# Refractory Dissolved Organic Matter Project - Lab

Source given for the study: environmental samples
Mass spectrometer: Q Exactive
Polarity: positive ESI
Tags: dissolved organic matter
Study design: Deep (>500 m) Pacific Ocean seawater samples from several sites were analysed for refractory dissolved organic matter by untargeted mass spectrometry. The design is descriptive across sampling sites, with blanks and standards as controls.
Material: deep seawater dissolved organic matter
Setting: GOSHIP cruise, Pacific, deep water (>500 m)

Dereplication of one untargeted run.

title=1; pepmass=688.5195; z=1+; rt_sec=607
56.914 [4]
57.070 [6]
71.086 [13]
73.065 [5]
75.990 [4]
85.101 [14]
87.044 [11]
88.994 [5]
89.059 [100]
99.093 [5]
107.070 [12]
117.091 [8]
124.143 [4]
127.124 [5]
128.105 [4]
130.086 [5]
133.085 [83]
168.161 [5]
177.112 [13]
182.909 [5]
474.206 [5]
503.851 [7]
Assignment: C34H74NO12+; most likely C34H70O12 as [M+NH4]+. No structure assigned. Class: Organooxygen compounds.
Structure candidates for C34H70O12 [M+NH4]+, most likely first: 0.56 CCCCCCCCCCCCOCCOCCOCCOCCOCCOCCOCCOCCOCCOCCOCCO; 0.44 none of these

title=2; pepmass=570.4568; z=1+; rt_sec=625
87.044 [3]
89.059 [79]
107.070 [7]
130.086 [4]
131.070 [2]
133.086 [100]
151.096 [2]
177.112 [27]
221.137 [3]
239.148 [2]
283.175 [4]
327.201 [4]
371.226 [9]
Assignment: C29H64NO9+; most likely C29H60O9 as [M+NH4]+. No structure assigned. Class: Organooxygen compounds.
Structure candidates for C29H60O9 [M+NH4]+, most likely first: 0.26 CCCCCCCCCCCC(C)OCCOCCOCCOCCOCCOCCOCCOCCO; 0.14 CCCCCCCCCCCCCOCCOCCOCCOCCOCCOCCOCCOCCO; 0.04 CCCCCCCCCCC(CC)OCCOCCOCCOCCOCCOCCOCCOCCO (in silico); 0.03 CCCCCCC(CCCCCC)OCCOCCOCCOCCOCCOCCOCCOCCO (in silico); 0.53 none of these

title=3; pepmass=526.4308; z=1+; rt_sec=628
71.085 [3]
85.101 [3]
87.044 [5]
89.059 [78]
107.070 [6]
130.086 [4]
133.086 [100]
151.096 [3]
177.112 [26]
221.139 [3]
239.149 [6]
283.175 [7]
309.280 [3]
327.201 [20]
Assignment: C27H60NO8+; most likely C27H56O8 as [M+NH4]+. No structure assigned.
Structure candidates for C27H56O8 [M+NH4]+, most likely first: 0.19 CCCCCCCCCCCCCOCCOCCOCCOCCOCCOCCOCCO; 0.10 CCCCCCCCCCCC(C)OCCOCCOCCOCCOCCOCCOCCO (in silico); 0.71 none of these

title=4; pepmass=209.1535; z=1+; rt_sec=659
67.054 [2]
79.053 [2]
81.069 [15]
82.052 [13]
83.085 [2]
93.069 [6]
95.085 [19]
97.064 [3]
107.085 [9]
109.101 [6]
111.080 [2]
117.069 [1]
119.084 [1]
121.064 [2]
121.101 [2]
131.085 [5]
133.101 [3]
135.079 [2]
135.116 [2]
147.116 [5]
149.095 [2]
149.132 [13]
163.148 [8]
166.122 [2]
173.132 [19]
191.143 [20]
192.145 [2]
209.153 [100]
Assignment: Composition C13H21O2+; not identified further.

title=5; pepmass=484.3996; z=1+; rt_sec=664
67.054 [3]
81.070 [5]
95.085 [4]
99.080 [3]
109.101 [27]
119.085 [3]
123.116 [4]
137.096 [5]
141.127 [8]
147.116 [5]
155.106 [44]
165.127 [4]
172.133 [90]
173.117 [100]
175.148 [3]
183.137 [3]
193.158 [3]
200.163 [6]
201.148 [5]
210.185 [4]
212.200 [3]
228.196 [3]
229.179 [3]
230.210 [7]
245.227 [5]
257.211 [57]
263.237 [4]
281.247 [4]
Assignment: Ion formula probably C28H54NO5+.

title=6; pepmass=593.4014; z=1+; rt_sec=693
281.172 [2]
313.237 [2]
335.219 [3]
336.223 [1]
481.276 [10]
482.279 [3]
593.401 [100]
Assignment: C32H58NaO8+; most likely C32H58O8 as [M+Na]+. No structure assigned. Class: Fatty Acyls.

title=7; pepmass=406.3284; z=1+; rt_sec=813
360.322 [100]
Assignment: Composition C23H45NNaO3+; not identified further.
Structure candidates for C23H45NO3 [M+Na]+, most likely first: 0.16 Serinolamide A, CCCCCCCCCCCCCC=CCCC(=O)N(C)C(CO)COC; 0.06 11-(dodecanoylamino)undecanoic acid, CCCCCCCCCCCC(=O)NCCCCCCCCCCC(=O)O; 0.78 none of these
